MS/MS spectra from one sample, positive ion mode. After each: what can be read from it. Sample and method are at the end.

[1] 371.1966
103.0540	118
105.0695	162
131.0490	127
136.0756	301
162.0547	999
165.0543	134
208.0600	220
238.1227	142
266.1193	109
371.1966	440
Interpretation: Main product ions: 238.1227 C16H16NO+, 208.0600 C10H10NO4+, 165.0543 C9H9O3+, 162.0547 C9H8NO2+, 136.0756 C8H10NO+, 105.0695 C8H9+. The ion is C21H27N2O4+. Estimated probability 0.99. Retention time: 8.2 min.

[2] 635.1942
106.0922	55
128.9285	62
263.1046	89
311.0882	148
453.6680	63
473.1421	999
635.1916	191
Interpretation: The ion is C28H36NaO15+. Estimated probability 0.94. Retention time: 7.7 min.
Ranked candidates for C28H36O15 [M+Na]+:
- COc1c(OC2OC(CO)C(O)C(O)C2O)cc(C(=O)CCc2ccc(O)cc2)cc1OC1OC(CO)C(O)C(O)C1O (0.12)
- not listed (0.88)

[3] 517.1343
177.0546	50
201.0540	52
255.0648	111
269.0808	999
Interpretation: Peaks explained: 269.0808 C16H13O4+, 255.0648 C15H11O4+, 201.0540 C12H9O3+. The ion is C25H25O12+. Estimated probability 0.98. Retention time: 9.1 min.
Ranked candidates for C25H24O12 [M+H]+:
- 6'-Malonyl Ononin, COc1ccc(-c2coc3cc(OC4OC(COC(=O)CC(=O)O)C(O)C(O)C4O)ccc3c2=O)cc1 (0.13)
- Cc1ccc(-c2coc3cc(OC4OC(COC(=O)CC(=O)O)C(O)C(O)C4O)cc(O)c3c2=O)cc1 (0.11)
- 4-Malonyl ononin (NMR), COc1ccc(-c2coc3cc(OC4OC(CO)C(OC(=O)CC(=O)O)C(O)C4O)ccc3c2=O)cc1 (0.04)
- not listed (0.72)

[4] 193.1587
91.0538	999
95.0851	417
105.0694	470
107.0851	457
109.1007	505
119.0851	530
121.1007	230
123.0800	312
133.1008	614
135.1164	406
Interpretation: Fragments: 133.1008 C10H13+, 119.0851 C9H11+, 91.0538 C7H7+. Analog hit: Dihydrojasmonic Acid | CCCCCC1C(=O)CCC1CC(=O)O | [M+H-2H2O]+ | delta +16.0313 | +CH4. 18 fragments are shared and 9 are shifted. That gives C13H21O+. The link is tentative. Retention time: 9.0 min.

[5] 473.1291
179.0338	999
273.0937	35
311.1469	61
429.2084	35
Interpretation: Ion C20H25O13+, likely [M+H]+ of C20H24O13; structure open. Class: Coumarins and derivatives. Estimated probability 0.99. Retention time: 7.1 min.
Ranked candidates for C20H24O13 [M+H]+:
- O=c1ccc2cc(OC3OC(COC4OCC(O)(CO)C4O)C(O)C(O)C3O)c(O)cc2o1 (0.07)
- O=c1ccc2cc(O)c(OC3OC(COC4OCC(O)(CO)C4O)C(O)C(O)C3O)cc2o1 (0.03)
- not listed (0.90)

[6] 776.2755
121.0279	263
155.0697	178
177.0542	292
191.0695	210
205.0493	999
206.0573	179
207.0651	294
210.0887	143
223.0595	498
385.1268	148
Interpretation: Main product ions: 223.0595 C11H11O5+, 205.0493 C11H9O4+. Ion C37H46NO17+, likely [M+NH4]+ of C37H42O17; structure open. Estimated probability 0.92. Retention time: 9.1 min.

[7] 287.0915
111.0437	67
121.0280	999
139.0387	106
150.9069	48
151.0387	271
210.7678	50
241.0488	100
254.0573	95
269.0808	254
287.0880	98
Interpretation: Assigned ions: 269.0808 C16H13O4+, 241.0488 C14H9O4+, 151.0387 C8H7O3+, 139.0387 C7H7O3+, 121.0280 C7H5O2+, 111.0437 C6H7O2+. Ion C16H15O5+, likely [M+H]+ of C16H14O5; structure open. Estimated probability 1.00. Retention time: 8.7 min.

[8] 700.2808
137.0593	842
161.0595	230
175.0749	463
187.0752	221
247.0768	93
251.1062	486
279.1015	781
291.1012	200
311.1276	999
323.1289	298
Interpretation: Assigned ions: 311.1276 C19H19O4+, 137.0593 C8H9O2+. The ion is C32H46NO16+. Class: 2-arylbenzofuran flavonoids. Estimated probability 1.00. Retention time: 8.2 min.

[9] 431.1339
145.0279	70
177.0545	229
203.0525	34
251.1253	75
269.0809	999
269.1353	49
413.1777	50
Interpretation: Main product ions: 269.0809 C16H13O4+, 177.0545 C10H9O3+, 145.0279 C9H5O2+. Ion C22H23O9+, likely [M+H]+ of C22H22O9; structure open. Estimated probability 0.95. Retention time: 6.4 min.
Ranked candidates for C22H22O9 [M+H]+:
- Ononin, COc1ccc(-c2coc3cc(OC4OC(CO)C(O)C(O)C4O)ccc3c2=O)cc1 (0.30)
- COc1ccc2c(=O)c(-c3ccc(OC4OC(CO)C(O)C(O)C4O)cc3)coc2c1 (0.03)
- not listed (0.67)

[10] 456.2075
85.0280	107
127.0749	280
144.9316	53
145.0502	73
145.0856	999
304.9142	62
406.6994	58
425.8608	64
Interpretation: Fragment formulas: 145.0856 C7H13O3+, 127.0749 C7H11O2+. Ion C18H34NO12+, likely [M+NH4]+ of C18H30O12; structure open. Estimated probability 0.98. Retention time: 5.9 min.

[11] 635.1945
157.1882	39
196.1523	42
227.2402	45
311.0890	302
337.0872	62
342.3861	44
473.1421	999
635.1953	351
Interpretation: Main product ions: 473.1421 C24H25O10+, 311.0890 C16H16NaO5+. The ion is C28H36NaO15+. Estimated probability 0.99. Retention time: 6.2 min.

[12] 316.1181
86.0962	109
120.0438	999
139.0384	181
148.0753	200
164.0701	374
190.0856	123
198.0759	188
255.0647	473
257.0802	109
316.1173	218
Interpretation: Best ion formula, uncertain: C17H18NO5+. Estimated probability 0.82. Retention time: 7.7 min.

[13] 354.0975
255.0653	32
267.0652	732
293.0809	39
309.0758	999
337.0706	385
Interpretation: Fragments: 337.0706 C19H13O6+, 309.0758 C18H13O5+, 267.0652 C16H11O4+. The ion is C19H16NO6+. Estimated probability 0.98. Retention time: 8.3 min.

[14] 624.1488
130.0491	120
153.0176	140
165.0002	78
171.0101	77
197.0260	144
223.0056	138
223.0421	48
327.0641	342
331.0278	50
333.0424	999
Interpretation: Fragment formulas: 333.0424 C16H13O6S+, 197.0260 C9H9O3S+. The ion is C26H30N3O13S+. Class: Carboxylic acids and derivatives. Estimated probability 0.95. Retention time: 9.0 min.

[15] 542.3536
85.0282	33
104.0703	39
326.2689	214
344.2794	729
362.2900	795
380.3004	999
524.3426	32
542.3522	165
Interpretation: Peaks explained: 380.3004 C19H42NO6+, 362.2900 C19H40NO5+, 344.2794 C19H38NO4+. Ion C25H52NO11+, likely [M+H]+ of C25H51NO11; structure open. Estimated probability 0.93. Retention time: 8.2 min.

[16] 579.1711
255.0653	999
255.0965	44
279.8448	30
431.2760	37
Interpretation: The ion is C27H31O14+. Estimated probability 0.97. Retention time: 6.4 min.
Ranked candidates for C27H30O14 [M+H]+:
- O=c1c(-c2ccc(O)cc2)coc2cc(OC3OC(CO)C(OC4OC(CO)C(O)C(O)C4O)C(O)C3O)ccc12 (0.37)
- Chrysin 7-O-beta-gentiobioside, O=c1cc(-c2ccccc2)oc2cc(OC3OC(COC4OC(CO)C(O)C(O)C4O)C(O)C(O)C3O)cc(O)c12 (0.04)
- not listed (0.59)

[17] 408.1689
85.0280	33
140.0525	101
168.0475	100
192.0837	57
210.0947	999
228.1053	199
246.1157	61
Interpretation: Peaks explained: 246.1157 C11H20NO3S+, 228.1053 C11H18NO2S+, 210.0947 C11H16NOS+, 192.0837 C11H14NS+, 168.0475 C8H10NOS+, 140.0525 C7H10NS+. Ion C17H30NO8S+, likely [M+H]+ of C17H29NO8S; structure open. Estimated probability 0.92. Retention time: 8.3 min.

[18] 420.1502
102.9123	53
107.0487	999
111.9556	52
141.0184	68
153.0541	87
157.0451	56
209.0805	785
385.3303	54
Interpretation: Assigned ions: 209.0805 C11H13O4+, 153.0541 C8H9O3+, 107.0487 C7H7O+. Ion C17H26NO11+, likely [M+NH4]+ of C17H22O11; structure open. Class: Organooxygen compounds. Estimated probability 0.97. Retention time: 6.4 min.

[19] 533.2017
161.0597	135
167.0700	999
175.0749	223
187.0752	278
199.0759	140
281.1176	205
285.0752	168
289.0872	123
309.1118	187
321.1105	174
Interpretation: Assigned ions: 187.0752 C12H11O2+, 175.0749 C11H11O2+, 167.0700 C9H11O3+. The ion is C27H33O11+. Estimated probability 1.00. Retention time: 8.3 min.

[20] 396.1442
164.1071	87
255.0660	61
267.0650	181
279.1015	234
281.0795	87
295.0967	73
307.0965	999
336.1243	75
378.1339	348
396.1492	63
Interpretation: Fragments: 307.0965 C19H15O4+, 279.1015 C18H15O3+. The ion is C22H22NO6+. Estimated probability 0.99. Retention time: 8.9 min.

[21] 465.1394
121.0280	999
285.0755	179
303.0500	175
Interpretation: Fragments: 303.0500 C15H11O7+, 285.0755 C16H13O5+, 121.0280 C7H5O2+. Ion C22H25O11+, likely [M+H]+ of C22H24O11; structure open. Estimated probability 0.91. Retention time: 9.2 min.

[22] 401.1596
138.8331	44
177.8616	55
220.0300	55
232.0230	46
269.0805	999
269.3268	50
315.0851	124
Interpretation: Peaks explained: 315.0851 C17H15O6+, 269.0805 C16H13O4+. Best ion formula, uncertain: C22H25O7+. Estimated probability 0.77. Retention time: 7.7 min.

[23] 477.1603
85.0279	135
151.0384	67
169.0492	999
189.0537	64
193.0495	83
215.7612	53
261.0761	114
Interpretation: Main product ions: 193.0495 C10H9O4+, 169.0492 C8H9O4+, 151.0384 C8H7O3+, 85.0279 C4H5O2+. The ion is C20H29O13+. Class: Organooxygen compounds. Estimated probability 0.94. Retention time: 8.2 min.

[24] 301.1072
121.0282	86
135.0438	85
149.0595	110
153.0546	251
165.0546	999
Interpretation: Fragments: 165.0546 C9H9O3+, 153.0546 C8H9O3+, 149.0595 C9H9O2+, 135.0438 C8H7O2+, 121.0282 C7H5O2+. Ion C17H17O5+, likely [M+H]+ of C17H16O5; structure open. Estimated probability 0.96. Retention time: 9.1 min.

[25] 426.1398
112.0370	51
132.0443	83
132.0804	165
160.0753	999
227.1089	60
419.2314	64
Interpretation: Assigned ions: 160.0753 C10H10NO+, 132.0804 C9H10N+, 132.0443 C8H6NO+. The ion is C19H24NO10+. Estimated probability 0.97. Retention time: 8.1 min.

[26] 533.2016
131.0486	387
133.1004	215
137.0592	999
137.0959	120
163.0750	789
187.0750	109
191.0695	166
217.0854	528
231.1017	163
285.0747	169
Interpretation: Assigned ions: 285.0747 C16H13O5+, 217.0854 C13H13O3+, 163.0750 C10H11O2+, 137.0592 C8H9O2+, 133.1004 C10H13+, 131.0486 C9H7O+. The ion is C27H33O11+. Estimated probability 0.95. Retention time: 8.9 min.

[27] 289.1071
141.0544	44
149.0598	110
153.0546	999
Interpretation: Main product ions: 153.0546 C8H9O3+, 149.0598 C9H9O2+, 141.0544 C7H9O3+. Ion C16H17O5+, likely [M+H]+ of C16H16O5; structure open. Estimated probability 0.87. Retention time: 6.2 min.

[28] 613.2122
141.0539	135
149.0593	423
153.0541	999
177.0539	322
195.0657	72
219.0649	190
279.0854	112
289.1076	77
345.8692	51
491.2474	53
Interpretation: Ion C28H37O15+, likely [M+H]+ of C28H36O15; structure open. Class: Flavonoids. Estimated probability 0.94. Retention time: 6.2 min.

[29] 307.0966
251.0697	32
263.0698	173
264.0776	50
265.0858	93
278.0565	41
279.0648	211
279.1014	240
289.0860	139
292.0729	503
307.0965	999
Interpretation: Fragments: 289.0860 C19H13O3+, 279.1014 C18H15O3+, 279.0648 C17H11O4+, 265.0858 C17H13O3+, 263.0698 C17H11O3+, 251.0697 C16H11O3+. The ion is C19H15O4+. Estimated probability 1.00. Retention time: 8.7 min.

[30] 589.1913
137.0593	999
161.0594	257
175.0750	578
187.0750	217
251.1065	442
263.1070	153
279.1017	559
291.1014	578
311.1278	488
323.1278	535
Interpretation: Assigned ions: 323.1278 C20H19O4+, 311.1278 C19H19O4+, 291.1014 C19H15O3+, 279.1017 C18H15O3+, 175.0750 C11H11O2+, 137.0593 C8H9O2+. The ion is C29H33O13+. Estimated probability 0.99. Retention time: 8.7 min.

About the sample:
Sample origin: Sorghum bicolor
Instrument: Orbitrap Fusion
Study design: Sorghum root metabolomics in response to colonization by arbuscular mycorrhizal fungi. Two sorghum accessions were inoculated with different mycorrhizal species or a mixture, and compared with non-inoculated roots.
Run details: method: HSS T3 reversed-phase LC, positive ESI, Orbitrap Fusion; material: root; strain: accession PI56
Dataset: Sorghum Root Metabolomics
MassIVE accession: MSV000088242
